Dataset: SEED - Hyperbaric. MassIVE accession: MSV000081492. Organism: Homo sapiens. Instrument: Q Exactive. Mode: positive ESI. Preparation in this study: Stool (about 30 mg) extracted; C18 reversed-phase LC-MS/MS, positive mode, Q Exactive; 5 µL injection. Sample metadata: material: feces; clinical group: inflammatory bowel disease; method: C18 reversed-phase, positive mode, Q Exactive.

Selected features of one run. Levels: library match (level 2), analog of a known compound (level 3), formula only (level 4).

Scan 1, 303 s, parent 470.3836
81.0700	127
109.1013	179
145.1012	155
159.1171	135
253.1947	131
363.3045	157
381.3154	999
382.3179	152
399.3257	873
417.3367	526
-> Main product ions: 399.3257 C27H43O2+, 381.3154 C27H41O+. Ion C27H52NO5+, likely [M+NH4]+ of C27H48O5; structure open. Class: Steroids and steroid derivatives.
Possible structures for C27H48O5 [M+NH4]+ (probability): 0.14 5beta-Bufol, CC(CCCC(C)(O)CO)C1CCC2C3C(O)CC4CC(O)CCC4(C)C3CC(O)C12C; 0.08 5b-Cholestane-3a,7a,12a,24,25-pentol, CC(CCC(O)C(C)(C)O)C1CCC2C3C(O)CC4CC(O)CCC4(C)C3CC(O)C12C; 0.05 5b-Cholestane-3a,7a,12a,23R,25-pentol, CC(CC(O)CC(C)(C)O)C1CCC2C3C(O)CC4CC(O)CCC4(C)C3CC(O)C12C; 0.04 5beta-cholestane-3alpha,7alpha,12alpha,24,26-pentol, CC(CO)C(O)CCC(C)C1CCC2C3C(O)CC4CC(O)CCC4(C)C3CC(O)C12C; 0.69 other

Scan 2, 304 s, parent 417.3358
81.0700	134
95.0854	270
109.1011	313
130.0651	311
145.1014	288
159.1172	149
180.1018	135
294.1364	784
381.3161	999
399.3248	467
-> Fragment formulas: 399.3248 C27H43O2+, 381.3161 C27H41O+. The ion is C27H45O3+. Class: Steroids and steroid derivatives.
Possible structures for C27H44O3 [M+H]+ (probability): 0.25 Secalciferol, C=C1CCC(O)CC1=CC=C1CCCC2(C)C1CCC2C(C)CCC(O)C(C)(C)O; 0.23 Calcitriol, C=C1C(=CC=C2CCCC3(C)C2CCC3C(C)CCCC(C)(C)O)CC(O)CC1O; 0.18 epoxy-7alpha-hydroxycholesterol, CC(CCC1OC1(C)C)C1CCC2C3C(O)C=C4CC(O)CCC4(C)C3CCC12C; 0.13 Tacalcitol, C=C1C(=CC=C2CCCC3(C)C2CCC3C(C)CCC(O)C(C)C)CC(O)CC1O; 0.21 other

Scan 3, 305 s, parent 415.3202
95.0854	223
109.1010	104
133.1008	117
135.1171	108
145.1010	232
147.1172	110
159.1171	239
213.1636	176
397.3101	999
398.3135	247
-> Main product ions: 397.3101 C27H41O2+, 159.1171 C12H15+. The ion is C27H43O3+. Class: Steroids and steroid derivatives.

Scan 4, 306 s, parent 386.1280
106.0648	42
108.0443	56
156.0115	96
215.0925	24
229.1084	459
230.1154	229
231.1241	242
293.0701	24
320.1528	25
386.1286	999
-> Assigned ions: 231.1241 C12H15N4O+, 229.1084 C12H13N4O+, 156.0115 C6H6NO2S+, 108.0443 C6H6NO+. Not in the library, but it fragments like Sulfapyrazole (Cc1cc(NS(=O)(=O)c2ccc(N)cc2)n(-c2ccccc2)n1) offset by +57.0215 = +C2H3NO. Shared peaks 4, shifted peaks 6. Formula C18H19N5O3S, [M+H]+. Treat the relationship as a lead only.

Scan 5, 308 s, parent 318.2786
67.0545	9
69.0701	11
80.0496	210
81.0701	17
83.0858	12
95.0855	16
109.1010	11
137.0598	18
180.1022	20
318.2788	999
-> Fragment formulas: 95.0855 C7H11+, 81.0701 C6H9+, 80.0496 C5H6N+. The ion is C21H36NO+.

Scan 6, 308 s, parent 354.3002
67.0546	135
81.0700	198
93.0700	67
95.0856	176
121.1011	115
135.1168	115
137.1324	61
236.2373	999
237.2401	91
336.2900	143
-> Peaks explained: 236.2373 C16H30N+, 95.0856 C7H11+, 81.0700 C6H9+. Ion C21H40NO3+, likely [M+H]+ of C21H39NO3; structure open.

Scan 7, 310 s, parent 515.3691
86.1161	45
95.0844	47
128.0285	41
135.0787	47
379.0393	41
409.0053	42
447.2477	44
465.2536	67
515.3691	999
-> No annotation.

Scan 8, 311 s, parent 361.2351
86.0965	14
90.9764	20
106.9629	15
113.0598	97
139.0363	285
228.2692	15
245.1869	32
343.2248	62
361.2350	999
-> Fragments: 343.2248 C20H32NaO3+, 245.1869 C15H26NaO+, 139.0363 C5H8NaO3+, 113.0598 C6H9O2+. Ion C20H34NaO4+, likely [M+Na]+ of C20H34O4; structure open.

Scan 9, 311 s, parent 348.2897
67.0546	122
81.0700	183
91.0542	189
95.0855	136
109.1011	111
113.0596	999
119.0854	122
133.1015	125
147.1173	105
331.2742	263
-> Peaks explained: 133.1015 C10H13+, 119.0854 C9H11+, 113.0596 C6H9O2+, 95.0855 C7H11+, 91.0542 C7H7+, 81.0700 C6H9+. The ion is C22H38NO2+.

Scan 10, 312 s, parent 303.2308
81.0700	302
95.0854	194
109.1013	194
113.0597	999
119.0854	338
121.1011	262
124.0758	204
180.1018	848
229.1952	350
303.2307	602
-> Assigned ions: 229.1952 C17H25+, 113.0597 C6H9O2+. The ion is C20H31O2+.

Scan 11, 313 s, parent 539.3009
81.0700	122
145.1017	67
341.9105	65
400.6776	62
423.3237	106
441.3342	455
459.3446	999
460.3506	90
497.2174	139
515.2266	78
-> Fragment formulas: 459.3446 C27H48NaO4+, 441.3342 C27H46NaO3+, 145.1017 C11H13+, 81.0700 C6H9+. Ion C27H48NaO7S+, likely [M+Na]+ of C27H48O7S; structure open. Class: Steroids and steroid derivatives.

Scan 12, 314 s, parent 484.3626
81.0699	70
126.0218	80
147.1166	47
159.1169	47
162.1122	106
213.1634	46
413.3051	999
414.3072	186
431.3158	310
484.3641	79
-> Peaks explained: 431.3158 C27H43O4+, 413.3051 C27H41O3+, 81.0699 C6H9+. Level 3: related to the [M+NH4]+ ion of trihydroxycholestanoic acid, CC(CCCC(C)C1CCC2C3C(O)CC4CC(O)CCC4(C)C3CC(O)C12C)C(=O)O, with +O (+15.9949 Da). (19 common, 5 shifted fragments) Formula C27H46O6, [M+NH4]+. Reads as an extra oxygen (hydroxylated or oxidized form). Treat the relationship as a lead only.

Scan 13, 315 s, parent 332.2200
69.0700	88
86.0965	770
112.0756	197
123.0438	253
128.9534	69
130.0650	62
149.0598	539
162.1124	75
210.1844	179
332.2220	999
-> Fragments: 149.0598 C9H9O2+, 86.0965 C5H12N+. The ion is C20H30NO3+.

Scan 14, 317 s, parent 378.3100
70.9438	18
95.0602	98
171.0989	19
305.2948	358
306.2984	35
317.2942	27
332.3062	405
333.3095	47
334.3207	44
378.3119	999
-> Main product ions: 332.3062 C21H38N3+, 305.2948 C20H37N2+, 95.0602 C5H7N2+. Ion C22H40N3O2+, likely [M+H]+ of C22H39N3O2; structure open. Class: Carboxylic acids and derivatives.
Possible structures for C22H39N3O2 [M+H]+ (probability): 0.19 CCCCCCCCCCCCCCCC1NC(C(=O)O)Cc2[nH]cnc21 (in silico); 0.81 other

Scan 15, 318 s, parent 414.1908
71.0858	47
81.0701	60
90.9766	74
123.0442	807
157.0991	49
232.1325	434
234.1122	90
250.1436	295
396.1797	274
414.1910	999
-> Fragments: 396.1797 C23H26NO5+, 250.1436 C14H20NO3+, 234.1122 C13H16NO3+, 232.1325 C14H18NO2+, 123.0442 C7H7O2+, 81.0701 C6H9+. Best ion formula, uncertain: C23H28NO6+.

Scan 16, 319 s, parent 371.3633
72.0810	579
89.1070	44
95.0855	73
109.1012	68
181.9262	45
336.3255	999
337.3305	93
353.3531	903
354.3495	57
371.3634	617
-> Main product ions: 353.3531 C22H45N2O+, 336.3255 C22H42NO+. Ion C22H47N2O2+, likely [M+H]+ of C22H46N2O2; structure open. Class: Fatty Acyls.
Possible structures for C22H46N2O2 [M+H]+ (probability): 0.12 CCCCCCC(O)CCCCCCCCCCC(=O)NCCCCN (in silico); 0.04 CCCCCCCCC(O)CCCCCCCCC(=O)NCCCCN (in silico); 0.03 CCCCCCCCCC(O)CCCCCCCC(=O)NCCCCN (in silico); 0.81 other

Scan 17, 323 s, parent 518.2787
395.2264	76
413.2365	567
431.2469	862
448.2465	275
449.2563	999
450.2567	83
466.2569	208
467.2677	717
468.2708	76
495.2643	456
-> No annotation.

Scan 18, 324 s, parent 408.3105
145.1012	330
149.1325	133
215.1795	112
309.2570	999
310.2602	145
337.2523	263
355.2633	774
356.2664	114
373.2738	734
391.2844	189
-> Main product ions: 355.2633 C24H35O2+, 309.2570 C23H33+. C24H38O4, [M+NH4]+: 12-Ketolithocholic acid or an isomer (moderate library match). CC(CCC(=O)O)C1CCC2C3CCC4CC(O)CCC4(C)C3CC(=O)C12C. Compound class: Lipids and lipid-like molecules / Steroids and steroid derivatives.

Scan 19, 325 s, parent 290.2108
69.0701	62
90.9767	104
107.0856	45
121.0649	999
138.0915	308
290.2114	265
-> Fragments: 138.0915 C8H12NO+, 121.0649 C8H9O+, 107.0856 C8H11+, 69.0701 C5H9+. The ion is C18H28NO2+.

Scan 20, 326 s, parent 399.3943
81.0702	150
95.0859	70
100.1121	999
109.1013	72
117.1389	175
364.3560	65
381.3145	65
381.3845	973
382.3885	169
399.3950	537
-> Fragments: 381.3845 C24H49N2O+, 117.1389 C6H17N2+, 100.1121 C6H14N+, 81.0702 C6H9+. Ion C24H51N2O2+, likely [M+H]+ of C24H50N2O2; structure open. Class: Fatty Acyls.
Possible structures for C24H50N2O2 [M+H]+ (probability): 0.30 N-(6-aminohexyl)-12-hydroxyoctadecanamide, CCCCCCC(O)CCCCCCCCCCC(=O)NCCCCCCN; 0.04 CCCCCCCCCCCCCCCC(O)CC(=O)NCCCCCCN (in silico); 0.03 CCCCCCCCC(O)CCCCCCCCC(=O)NCCCCCCN (in silico); 0.63 other
